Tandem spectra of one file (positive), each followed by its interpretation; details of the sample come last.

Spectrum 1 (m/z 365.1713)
[124.0759, 23] <C7H10NO+>
[199.1108, 23]
[273.1211, 26]
[285.1851, 19]
[287.1016, 21] <C15H15N2O4+>
[287.1393, 43] <C16H19N2O3+>
[291.1325, 22]
[291.2064, 69]
[301.1165, 29]
[305.1132, 35] <C15H17N2O5+>
[305.1509, 52] <C16H21N2O4+>
[315.0961, 25]
[315.1342, 78] <C17H19N2O4+>
[319.1273, 35]
[319.1672, 22] <C17H23N2O4+>
[324.1464, 25]
[333.1083, 54]
[333.1451, 268] <C17H21N2O5+>
[347.1223, 85]
[347.1609, 152] <C18H23N2O5+>
[348.1516, 38]
[365.1720, 999] <C18H25N2O6+ (precursor)>
Interpretation: Ion formula C18H25N2O6+; adduct and structure open. RT 3.2 min.

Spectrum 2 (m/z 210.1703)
[57.0337, 73] <C3H5O+>
[59.0493, 999] <C3H7O+>
[109.0651, 38]
[111.0443, 35]
[117.0548, 119]
[117.0911, 268] <C6H13O2+>
[150.0910, 21]
[151.0753, 43]
[178.0856, 24]
[193.1432, 115] <C9H21O4+>
Interpretation: Likely formula C9H20O4 ([M+NH4]+, ion C9H24NO4+). Class: Organooxygen compounds. RT 3.2 min.
Chance of each structure for C9H20O4 [M+NH4]+: 1-[2-(2-hydroxypropoxy)propoxy]propan-2-ol, CC(O)COCC(C)OCC(C)O: 0.14 | 3-[3-(3-hydroxypropoxy)propoxy]propan-1-ol, OCCCOCCCOCCCO: 0.12 | 2-[2-(2-hydroxypropoxy)propoxy]propan-1-ol, CC(O)COC(C)COC(C)CO: 0.07 | other: 0.67

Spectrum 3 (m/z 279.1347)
[124.0758, 20]
[138.0912, 29] <C8H12NO+>
[149.0234, 51] <C8H5O3+>
[173.0953, 21]
[175.0870, 25] <C10H11N2O+>
[216.1020, 32] <C13H14NO2+>
[219.1130, 54] <C12H15N2O2+>
[220.0974, 21]
[229.0974, 89] <C13H13N2O2+>
[229.1327, 40]
[230.0813, 141] <C13H12NO3+>
[233.1308, 46]
[234.1131, 31] <C13H16NO3+>
[243.1137, 27] <C14H15N2O2+>
[244.0977, 24]
[247.1082, 215] <C13H15N2O3+>
[247.1442, 75]
[248.0919, 619] <C13H14NO4+>
[261.1239, 161] <C14H17N2O3+>
[261.1599, 149]
[262.1076, 46] <C14H16NO4+>
[279.1347, 999] <C14H19N2O4+ (precursor)>
Interpretation: Ion formula C14H19N2O4+; adduct and structure open. RT 3.2 min.

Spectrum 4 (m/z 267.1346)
[57.0338, 20]
[59.0494, 93] <C3H7O+>
[60.0446, 225] <C2H6NO+>
[70.0288, 21]
[87.0556, 28]
[89.0598, 67] <C4H9O2+>
[117.0548, 275] <C5H9O3+>
[120.0809, 683] <C8H10N+>
[121.0648, 24]
[133.0859, 40] <C6H13O3+>
[162.0910, 38]
[163.0754, 47] <C10H11O2+>
[180.1018, 999] <C10H14NO2+>
[207.1129, 275] <C11H15N2O2+>
[222.1127, 21]
[235.1096, 63]
[249.1274, 104]
[250.1071, 42] <C13H16NO4+>
[267.1348, 342] <C13H19N2O4+ (precursor)>
Interpretation: Ion formula C13H19N2O4+; adduct and structure open. Class: Carboxylic acids and derivatives. RT 3.2 min.

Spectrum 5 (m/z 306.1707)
[86.0602, 9] <C4H8NO+>
[96.0810, 108] <C6H10N+>
[119.0855, 11] <C9H11+>
[143.0854, 8] <C11H11+>
[173.0595, 12] <C11H9O2+>
[177.0907, 13] <C11H13O2+>
[181.0495, 14] <C9H9O4+>
[191.0696, 12] <C11H11O3+>
[205.0856, 27] <C12H13O3+>
[214.0857, 17]
[228.1385, 58] <C15H18NO+>
[253.1071, 8]
[256.1333, 83] <C16H18NO2+>
[260.1646, 38] <C16H22NO2+>
[262.2165, 31]
[271.1174, 12]
[273.1357, 7]
[274.1102, 9]
[274.1439, 175] <C16H20NO3+>
[288.1281, 12]
[288.1598, 139] <C17H22NO3+>
[306.1706, 999] <C17H24NO4+ (precursor)>
Interpretation: Likely formula C17H23NO4 ([M+H]+, ion C17H24NO4+). RT 3.2 min.

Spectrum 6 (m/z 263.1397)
[99.0808, 14] <C6H11O+>
[113.0601, 21] <C6H9O2+>
[116.0709, 70] <C5H10NO2+>
[120.0809, 56] <C8H10N+>
[157.0760, 73] <C10H9N2+>
[158.0601, 16] <C10H8NO+>
[175.0867, 53] <C10H11N2O+>
[178.1101, 14]
[189.1024, 12] <C11H13N2O+>
[203.0821, 46] <C11H11N2O2+>
[203.1190, 73] <C12H15N2O+>
[206.1170, 14] <C12H16NO2+>
[216.0898, 14]
[218.1187, 19] <C13H16NO2+>
[221.0932, 29] <C11H13N2O3+>
[222.1128, 16] <C12H16NO3+>
[231.0765, 16]
[231.1132, 278] <C13H15N2O2+>
[245.0951, 34]
[245.1293, 79] <C14H17N2O2+>
[246.1111, 44]
[263.1395, 999] <C14H19N2O3+ (precursor)>
Interpretation: Ion formula C14H19N2O3+; adduct and structure open. RT 3.1 min.

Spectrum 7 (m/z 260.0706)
[54.0341, 34] <C3H4N+>
[59.0605, 33] <C2H7N2+>
[94.0291, 19]
[95.0606, 298] <C5H7N2+>
[102.0554, 64] <C4H8NO2+>
[109.0763, 60] <C6H9N2+>
[111.0555, 201] <C5H7N2O+>
[135.0792, 26]
[136.0869, 37] <C7H10N3+>
[152.0818, 86] <C7H10N3O+>
[159.0223, 21]
[179.1066, 31]
[196.1086, 26] <C9H14N3O2+>
[200.0486, 547] <C7H10N3O2S+>
[200.0905, 22]
[207.1013, 29]
[225.1120, 41]
[225.1473, 27]
[232.0748, 28] <C8H14N3O3S+>
[242.0800, 42]
[243.1237, 20]
[260.0702, 999] <C9H14N3O4S+ (precursor)>
Interpretation: Likely formula C9H13N3O4S ([M+H]+, ion C9H14N3O4S+). Class: Carboxylic acids and derivatives. RT 3.2 min.

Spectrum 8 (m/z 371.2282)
[87.0442, 38]
[89.0599, 999] <C4H9O2+>
[107.0705, 53] <C4H11O3+>
[133.0859, 552] <C6H13O3+>
[177.1120, 139] <C8H17O4+>
[371.2325, 70]
Interpretation: Best structure, with high confidence: Octaethylene glycol, OCCOCCOCCOCCOCCOCCOCCOCCO (C16H34O9, [M+H]+). Class: Organooxygen compounds. RT 3.2 min.
Chance of each structure for C16H34O9 [M+H]+: Octaethylene glycol, OCCOCCOCCOCCOCCOCCOCCOCCO: 0.92 | other: 0.08

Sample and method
Listed for the study as a whole: environmental samples, Synechococcus
Mass spectrometer: Q Exactive
Method: positive mode, Q Exactive, MS2 DDA
Material: marine DOM extract only
Project: DOM LCMS Interlab Ring Trial - Lab 2
Accession: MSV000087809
